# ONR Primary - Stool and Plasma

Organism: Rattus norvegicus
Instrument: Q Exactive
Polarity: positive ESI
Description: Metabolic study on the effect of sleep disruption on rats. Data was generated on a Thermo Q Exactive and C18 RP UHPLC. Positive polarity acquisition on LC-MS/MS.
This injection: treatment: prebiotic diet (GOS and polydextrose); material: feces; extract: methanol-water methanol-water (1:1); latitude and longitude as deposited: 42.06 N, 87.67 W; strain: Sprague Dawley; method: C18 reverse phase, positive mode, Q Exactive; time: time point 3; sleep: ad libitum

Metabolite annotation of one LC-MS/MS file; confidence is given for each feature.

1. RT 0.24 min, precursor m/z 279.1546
70.0657;4%[C4H8N+] 81.0340;21%[C5H5O+] 82.0656;7%[C5H8N+] 84.0813;100%[C5H10N+] 85.0847;3% 86.0968;4%[C5H12N+] 96.0448;11%[C5H6NO+] 98.0604;12%[C5H8NO+] 116.0707;3%[C5H10NO2+] 128.0706;87%[C6H10NO2+] 130.0863;47%[C6H12NO2+] 147.1126;10%[C6H15N2O2+] 164.1067;10%[C10H14NO+] 179.1179;3%[C10H15N2O+] 180.1017;7%[C10H14NO2+] 182.1173;4%[C10H16NO2+] 208.0965;6%[C11H14NO3+] 225.1231;45%[C11H17N2O3+] 226.1071;3% 243.1338;14%[C11H19N2O4+] 261.1434;7% 279.1547;29%[C11H23N2O6+ precursor]
Call: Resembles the [M+H]+ spectrum of fructosyl-lysine (NC(CCCCNCC(=O)C(O)C(O)C(O)CO)C(=O)O, m/z 309.1656); the precursor differs by -CH2O. Likely C11H22N2O6, observed as [M+H]+. The scaffold is a hypothesis.

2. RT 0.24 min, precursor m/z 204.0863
70.0658;17%[C4H8N+] 72.0813;13%[C4H10N+] 84.0813;100%[C5H10N+] 88.9529;9% 116.0708;13%[C5H10NO2+] 126.0549;14%[C6H8NO2+] 129.1022;28% 130.0863;51%[C6H12NO2+] 131.0575;14% 140.0020;10% 140.0704;21%[C7H10NO2+] 144.0652;11%[C6H10NO3+] 158.0124;21% 158.0811;28%[C7H12NO3+] 165.9920;9% 176.0231;11% 184.0582;15% 186.0769;39%[C8H12NO4+] 186.1108;11% 193.9872;30% 194.9835;10% 204.0863;12%[C8H14NO5+ precursor]
Call: The ion is C8H14NO5+.

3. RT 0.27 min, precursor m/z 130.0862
56.0502;3% 70.0657;7%[C4H8N+] 84.0449;85%[C4H6NO+] 84.0812;100%[C5H10N+] 85.0481;3% 85.0844;3% 130.0862;35%[C6H12NO2+ precursor]
Call: The ion is C6H12NO2+.
